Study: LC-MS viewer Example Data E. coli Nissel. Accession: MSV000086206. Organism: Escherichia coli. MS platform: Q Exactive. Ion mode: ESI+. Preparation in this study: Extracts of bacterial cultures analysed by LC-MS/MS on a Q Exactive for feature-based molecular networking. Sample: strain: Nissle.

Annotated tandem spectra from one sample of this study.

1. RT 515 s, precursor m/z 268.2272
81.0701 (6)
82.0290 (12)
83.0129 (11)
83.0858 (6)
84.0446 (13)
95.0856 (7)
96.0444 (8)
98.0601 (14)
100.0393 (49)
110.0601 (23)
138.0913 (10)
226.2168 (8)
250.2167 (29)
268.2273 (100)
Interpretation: Ion formula C16H30NO2+; adduct and structure open.
Peak formulas, by exact mass: 81.0701 = C6H9+; 82.0290 = C4H4NO+; 83.0129 = C4H3O2+; 83.0858 = C6H11+; 84.0446 = C4H6NO+; 95.0856 = C7H11+; 96.0444 = C5H6NO+; 98.0601 = C5H8NO+; 100.0393 = C4H6NO2+; 110.0601 = C6H8NO+; 138.0913 = C8H12NO+; 226.2168 = C14H28NO+ loss of C2H2O; 250.2167 = C16H28NO+ loss of H2O; 268.2273 = C16H30NO2+ (precursor)

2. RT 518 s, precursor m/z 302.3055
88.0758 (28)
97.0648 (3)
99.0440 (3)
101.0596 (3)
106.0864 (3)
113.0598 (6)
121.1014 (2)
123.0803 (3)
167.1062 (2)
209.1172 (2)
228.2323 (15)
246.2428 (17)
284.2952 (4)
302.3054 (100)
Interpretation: Ion formula C18H40NO2+; adduct and structure open.
Peak formulas, by exact mass: 97.0648 = C6H9O+; 101.0596 = C5H9O2+; 121.1014 = C9H13+; 228.2323 = C14H30NO+ loss of C4H10O; 246.2428 = C14H32NO2+ loss of C4H8; 284.2952 = C18H38NO+ loss of H2O; 302.3054 = C18H40NO2+ (precursor)

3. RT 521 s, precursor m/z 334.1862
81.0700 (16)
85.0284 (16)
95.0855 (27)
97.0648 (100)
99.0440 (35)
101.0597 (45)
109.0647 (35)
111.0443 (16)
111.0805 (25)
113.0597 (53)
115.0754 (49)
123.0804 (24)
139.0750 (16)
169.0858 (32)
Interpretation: Likely formula C15H24O7 ([M+NH4]+, ion C15H28NO7+).
Peak formulas, by exact mass: 81.0700 = C6H9+; 85.0284 = C4H5O2+; 95.0855 = C7H11+; 97.0648 = C6H9O+; 99.0440 = C5H7O2+; 101.0597 = C5H9O2+; 109.0647 = C7H9O+; 111.0443 = C6H7O2+; 111.0805 = C7H11O+; 113.0597 = C6H9O2+; 115.0754 = C6H11O2+; 123.0804 = C8H11O+; 139.0750 = C8H11O2+; 169.0858 = C9H13O3+

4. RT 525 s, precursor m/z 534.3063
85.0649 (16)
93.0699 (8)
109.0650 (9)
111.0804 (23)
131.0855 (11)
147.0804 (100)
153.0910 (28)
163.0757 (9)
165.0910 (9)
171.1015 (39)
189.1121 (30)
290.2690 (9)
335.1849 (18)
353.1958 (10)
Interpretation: Likely formula C29H40O8 ([M+NH4]+, ion C29H44NO8+).
Peak formulas, by exact mass: 85.0649 = C5H9O+; 93.0699 = C7H9+; 109.0650 = C7H9O+; 111.0804 = C7H11O+; 131.0855 = C10H11+; 147.0804 = C10H11O+; 153.0910 = C9H13O2+; 163.0757 = C10H11O2+; 165.0910 = C10H13O2+; 171.1015 = C9H15O3+; 189.1121 = C9H17O4+; 290.2690 = C16H36NO3+; 335.1849 = C19H27O5+; 353.1958 = C19H29O6+

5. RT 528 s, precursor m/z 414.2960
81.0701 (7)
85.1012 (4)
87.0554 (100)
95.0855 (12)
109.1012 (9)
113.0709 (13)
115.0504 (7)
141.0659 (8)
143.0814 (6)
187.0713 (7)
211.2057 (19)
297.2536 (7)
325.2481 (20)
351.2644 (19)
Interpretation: Likely formula C21H39N3O5 ([M+H]+, ion C21H40N3O5+). Likely class: Carboxylic acids and derivatives.
Peak formulas, by exact mass: 81.0701 = C6H9+; 85.1012 = C6H13+; 87.0554 = C3H7N2O+; 95.0855 = C7H11+; 109.1012 = C8H13+; 113.0709 = C5H9N2O+; 115.0504 = C4H7N2O2+; 141.0659 = C6H9N2O2+; 143.0814 = C6H11N2O2+; 187.0713 = C7H11N2O4+; 211.2057 = C14H27O+; 297.2536 = C17H33N2O2+; 325.2481 = C18H33N2O3+ loss of C3H7NO2; 351.2644 = C20H35N2O3+ loss of CH5NO2

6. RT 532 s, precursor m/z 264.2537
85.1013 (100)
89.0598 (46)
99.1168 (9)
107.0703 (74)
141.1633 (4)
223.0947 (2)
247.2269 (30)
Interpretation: Likely formula C14H30O3 ([M+NH4]+, ion C14H34NO3+). Likely class: Organooxygen compounds.
Possible structures for C14H30O3 [M+NH4]+ (probability): 30% 2-(2-decoxyethoxy)ethanol, CCCCCCCCCCOCCOCCO; 7% 2-[2-(8-methylnonoxy)ethoxy]ethanol, CC(C)CCCCCCCOCCOCCO; 63% other
Peak formulas, by exact mass: 85.1013 = C6H13+; 99.1168 = C7H15+; 107.0703 = C4H11O3+; 141.1633 = C10H21+; 247.2269 = C14H31O3+ loss of NH3

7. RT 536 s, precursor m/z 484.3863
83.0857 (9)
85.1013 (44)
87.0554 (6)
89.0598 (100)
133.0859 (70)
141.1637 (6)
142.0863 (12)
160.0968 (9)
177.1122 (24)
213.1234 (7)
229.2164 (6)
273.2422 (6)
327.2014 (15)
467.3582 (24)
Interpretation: Likely formula C24H50O8 ([M+NH4]+, ion C24H54NO8+).
Possible structures for C24H50O8 [M+NH4]+ (probability): 50% CCCCCCCCCCOCCOCCOCCOCCOCCOCCOCCO; 50% other
Peak formulas, by exact mass: 83.0857 = C6H11+; 85.1013 = C6H13+; 89.0598 = C4H9O2+; 133.0859 = C6H13O3+; 141.1637 = C10H21+; 160.0968 = C7H14NO3+; 177.1122 = C8H17O4+; 229.2164 = C14H29O2+; 327.2014 = C14H31O8+; 467.3582 = C24H51O8+ loss of NH3

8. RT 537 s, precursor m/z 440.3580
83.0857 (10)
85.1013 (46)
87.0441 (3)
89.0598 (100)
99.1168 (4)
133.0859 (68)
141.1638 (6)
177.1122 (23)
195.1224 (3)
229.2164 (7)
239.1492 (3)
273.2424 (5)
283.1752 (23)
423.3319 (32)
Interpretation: Likely formula C22H46O7 ([M+NH4]+, ion C22H50NO7+). Likely class: Organooxygen compounds.
Possible structures for C22H46O7 [M+NH4]+ (probability): 45% CCCCCCCCCCOCCOCCOCCOCCOCCOCCO; 6% CC(C)CCCCCCCOCCOCCOCCOCCOCCOCCO; 49% other
Peak formulas, by exact mass: 83.0857 = C6H11+; 85.1013 = C6H13+; 89.0598 = C4H9O2+; 99.1168 = C7H15+; 133.0859 = C6H13O3+; 141.1638 = C10H21+; 177.1122 = C8H17O4+; 229.2164 = C14H29O2+; 283.1752 = C12H27O7+; 423.3319 = C22H47O7+ loss of NH3

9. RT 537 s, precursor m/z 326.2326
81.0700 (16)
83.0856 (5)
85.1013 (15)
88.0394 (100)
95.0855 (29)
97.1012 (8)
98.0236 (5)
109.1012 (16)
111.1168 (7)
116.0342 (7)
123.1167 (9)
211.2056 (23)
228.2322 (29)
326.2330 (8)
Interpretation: Ion formula C18H32NO4+; adduct and structure open. Likely class: Carboxylic acids and derivatives.
Peak formulas, by exact mass: 81.0700 = C6H9+; 83.0856 = C6H11+; 85.1013 = C6H13+; 88.0394 = C3H6NO2+; 95.0855 = C7H11+; 97.1012 = C7H13+; 98.0236 = C4H4NO2+; 109.1012 = C8H13+; 111.1168 = C8H15+; 116.0342 = C4H6NO3+; 123.1167 = C9H15+; 211.2056 = C14H27O+; 228.2322 = C14H30NO+ loss of C4H2O3; 326.2330 = C18H32NO4+ (precursor)

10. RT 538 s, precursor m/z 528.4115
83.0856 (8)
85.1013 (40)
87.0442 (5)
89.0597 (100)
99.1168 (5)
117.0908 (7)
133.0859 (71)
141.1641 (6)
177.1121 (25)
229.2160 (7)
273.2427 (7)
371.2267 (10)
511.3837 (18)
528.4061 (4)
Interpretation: Likely formula C26H54O9 ([M+NH4]+, ion C26H58NO9+). Likely class: Organooxygen compounds.
Possible structures for C26H54O9 [M+NH4]+ (probability): 46% CCCCCCCCCCOCCOCCOCCOCCOCCOCCOCCOCCO; 5% CC(C)CCCCCCCOCCOCCOCCOCCOCCOCCOCCOCCO; 49% other
Peak formulas, by exact mass: 83.0856 = C6H11+; 85.1013 = C6H13+; 87.0442 = C4H7O2+; 89.0597 = C4H9O2+; 99.1168 = C7H15+; 117.0908 = C6H13O2+; 133.0859 = C6H13O3+; 141.1641 = C10H21+; 177.1121 = C8H17O4+; 229.2160 = C14H29O2+; 273.2427 = C16H33O3+; 371.2267 = C16H35O9+; 511.3837 = C26H55O9+ loss of NH3; 528.4061 = C26H58NO9+ (precursor)

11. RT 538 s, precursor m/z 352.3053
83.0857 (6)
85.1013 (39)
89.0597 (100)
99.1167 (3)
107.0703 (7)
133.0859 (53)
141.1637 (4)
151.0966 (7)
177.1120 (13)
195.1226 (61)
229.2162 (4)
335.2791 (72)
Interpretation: Likely formula C18H38O5 ([M+NH4]+, ion C18H42NO5+). Likely class: Organooxygen compounds.
Possible structures for C18H38O5 [M+NH4]+ (probability): 37% 2-[2-[2-(2-decoxyethoxy)ethoxy]ethoxy]ethanol, CCCCCCCCCCOCCOCCOCCOCCO; 5% 2-[2-[2-[2-(8-methylnonoxy)ethoxy]ethoxy]ethoxy]ethanol, CC(C)CCCCCCCOCCOCCOCCOCCO; 58% other
Peak formulas, by exact mass: 83.0857 = C6H11+; 85.1013 = C6H13+; 107.0703 = C4H11O3+; 151.0966 = C6H15O4+; 195.1226 = C8H19O5+; 335.2791 = C18H39O5+ loss of NH3

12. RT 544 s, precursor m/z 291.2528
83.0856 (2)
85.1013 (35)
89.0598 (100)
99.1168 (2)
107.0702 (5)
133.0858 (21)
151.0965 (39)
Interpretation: Ion formula C16H35O4+; adduct and structure open. Likely class: Organooxygen compounds.
Peak formulas, by exact mass: 85.1013 = C6H13+; 107.0702 = C4H11O3+; 151.0965 = C6H15O4+

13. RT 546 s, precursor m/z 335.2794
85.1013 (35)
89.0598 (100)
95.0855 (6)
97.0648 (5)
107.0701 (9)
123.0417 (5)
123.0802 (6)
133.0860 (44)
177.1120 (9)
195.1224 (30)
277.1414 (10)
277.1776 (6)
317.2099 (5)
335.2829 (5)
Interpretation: Likely formula C18H38O5 ([M+H]+, ion C18H39O5+).
Possible structures for C18H38O5 [M+H]+ (probability): 30% 2-[2-[2-(2-decoxyethoxy)ethoxy]ethoxy]ethanol, CCCCCCCCCCOCCOCCOCCOCCO; 7% 2-[2-[2-[2-(3-methylnonoxy)ethoxy]ethoxy]ethoxy]ethanol, CCCCCCC(C)CCOCCOCCOCCOCCO; 6% 2-[2-[2-[2-(8-methylnonoxy)ethoxy]ethoxy]ethoxy]ethanol, CC(C)CCCCCCCOCCOCCOCCOCCO; 3% 2-[2-[2-[2-(7-methylnonoxy)ethoxy]ethoxy]ethoxy]ethanol, CCC(C)CCCCCCOCCOCCOCCOCCO; 54% other
Peak formulas, by exact mass: 85.1013 = C6H13+; 95.0855 = C7H11+; 97.0648 = C6H9O+; 107.0701 = C4H11O3+; 123.0802 = C8H11O+; 195.1224 = C8H19O5+; 335.2829 = C18H39O5+ (precursor)

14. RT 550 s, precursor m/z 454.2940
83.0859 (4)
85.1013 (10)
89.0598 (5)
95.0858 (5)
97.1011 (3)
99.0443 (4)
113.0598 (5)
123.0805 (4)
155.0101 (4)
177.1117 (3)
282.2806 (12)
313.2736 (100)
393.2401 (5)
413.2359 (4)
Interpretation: Level 3: LPE 16:0 | C21H44NO7P | [M+H]+.
Peak formulas, by exact mass: 85.1013 = C6H13+; 89.0598 = C4H9O2+; 95.0858 = C7H11+; 99.0443 = C5H7O2+; 113.0598 = C6H9O2+; 155.0101 = C3H8O5P+; 313.2736 = C19H37O3+; 393.2401 = C19H38O6P+ loss of C2H7NO

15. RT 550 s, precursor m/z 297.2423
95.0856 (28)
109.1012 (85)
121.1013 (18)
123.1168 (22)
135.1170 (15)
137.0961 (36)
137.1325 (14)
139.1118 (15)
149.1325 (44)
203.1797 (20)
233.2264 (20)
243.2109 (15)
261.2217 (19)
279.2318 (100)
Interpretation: Likely formula C18H32O3 ([M+H]+, ion C18H33O3+).
Peak formulas, by exact mass: 95.0856 = C7H11+; 109.1012 = C8H13+; 121.1013 = C9H13+; 123.1168 = C9H15+; 135.1170 = C10H15+; 137.0961 = C9H13O+; 137.1325 = C10H17+; 139.1118 = C9H15O+; 149.1325 = C11H17+; 203.1797 = C15H23+ loss of C3H10O3; 233.2264 = C17H29+ loss of CH2O2 + H2O; 243.2109 = C18H27+ loss of 3 H2O; 261.2217 = C18H29O+ loss of 2 H2O; 279.2318 = C18H31O2+ loss of H2O

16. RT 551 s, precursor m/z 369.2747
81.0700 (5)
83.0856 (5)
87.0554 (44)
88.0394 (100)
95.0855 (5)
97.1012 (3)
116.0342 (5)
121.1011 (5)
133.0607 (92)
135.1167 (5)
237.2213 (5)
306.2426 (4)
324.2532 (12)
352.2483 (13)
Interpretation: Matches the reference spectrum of FA 16:1 amide of asparagine: C20H36N2O4, ion [M+H]+.
Peak formulas, by exact mass: 81.0700 = C6H9+; 83.0856 = C6H11+; 87.0554 = C3H7N2O+; 88.0394 = C3H6NO2+; 95.0855 = C7H11+; 97.1012 = C7H13+; 116.0342 = C4H6NO3+; 121.1011 = C9H13+; 133.0607 = C4H9N2O3+; 135.1167 = C10H15+; 237.2213 = C16H29O+; 306.2426 = C19H32NO2+ loss of CH5NO2; 324.2532 = C19H34NO3+ loss of CH3NO; 352.2483 = C20H34NO4+ loss of NH3

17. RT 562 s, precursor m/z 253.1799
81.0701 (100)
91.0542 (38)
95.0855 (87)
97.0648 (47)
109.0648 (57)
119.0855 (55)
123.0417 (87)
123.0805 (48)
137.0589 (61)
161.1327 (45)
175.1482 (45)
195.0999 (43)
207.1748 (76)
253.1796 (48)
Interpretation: Ion formula C15H25O3+; adduct and structure open.
Peak formulas, by exact mass: 81.0701 = C6H9+; 91.0542 = C7H7+; 95.0855 = C7H11+; 97.0648 = C6H9O+; 109.0648 = C7H9O+; 119.0855 = C9H11+; 123.0805 = C8H11O+; 137.0589 = C8H9O2+; 161.1327 = C12H17+ loss of C3H8O3; 175.1482 = C13H19+ loss of C2H6O3; 207.1748 = C14H23O+ loss of CH2O2; 253.1796 = C15H25O3+ (precursor)

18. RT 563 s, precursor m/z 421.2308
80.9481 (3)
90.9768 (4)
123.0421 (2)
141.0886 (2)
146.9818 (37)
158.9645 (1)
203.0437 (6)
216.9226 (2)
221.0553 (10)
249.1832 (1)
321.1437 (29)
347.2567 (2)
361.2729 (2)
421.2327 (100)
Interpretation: Likely formula C18H39O7P ([M+Na]+, ion C18H39NaO7P+).
Possible structures for C18H39O7P [M+Na]+ (probability): 17% Tri(butoxyethyl)phosphate, CCCCOCCOP(=O)(OCCOCCCC)OCCOCCCC; 83% other
Peak formulas, by exact mass: 141.0886 = C6H14NaO2+; 146.9818 = C2H5NaO4P+; 203.0437 = C6H13NaO4P+; 221.0553 = C6H15NaO5P+; 321.1437 = C12H27NaO6P+; 421.2327 = C18H39NaO7P+ (precursor)

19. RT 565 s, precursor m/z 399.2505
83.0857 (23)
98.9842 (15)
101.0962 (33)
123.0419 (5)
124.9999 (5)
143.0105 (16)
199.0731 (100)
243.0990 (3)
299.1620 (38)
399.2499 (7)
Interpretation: C18H39O7P, seen as [M+H]+. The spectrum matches Tri(butoxyethyl)phosphate, CCCCOCCOP(=O)(OCCOCCCC)OCCOCCCC (MSI level 2). Class: Organic phosphoric acids and derivatives.
Peak formulas, by exact mass: 83.0857 = C6H11+; 98.9842 = H4O4P+; 101.0962 = C6H13O+ from *CCOCCCC; 124.9999 = C2H6O4P+; 143.0105 = C2H8O5P+; 199.0731 = C6H16O5P+; 243.0990 = C8H20O6P+; 299.1620 = C12H28O6P+ from *OP(=O)(OCCOCCCC)OCCOCCCC; 399.2499 = C18H40O7P+ (precursor)

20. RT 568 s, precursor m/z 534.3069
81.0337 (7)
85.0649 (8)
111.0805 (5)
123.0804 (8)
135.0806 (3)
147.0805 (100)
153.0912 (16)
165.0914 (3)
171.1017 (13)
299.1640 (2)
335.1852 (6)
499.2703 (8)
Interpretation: Likely formula C29H40O8 ([M+NH4]+, ion C29H44NO8+).
Peak formulas, by exact mass: 81.0337 = C5H5O+; 85.0649 = C5H9O+; 111.0805 = C7H11O+; 123.0804 = C8H11O+; 147.0805 = C10H11O+; 153.0912 = C9H13O2+; 171.1017 = C9H15O3+; 335.1852 = C19H27O5+; 499.2703 = C29H39O7+ loss of H2O + NH3
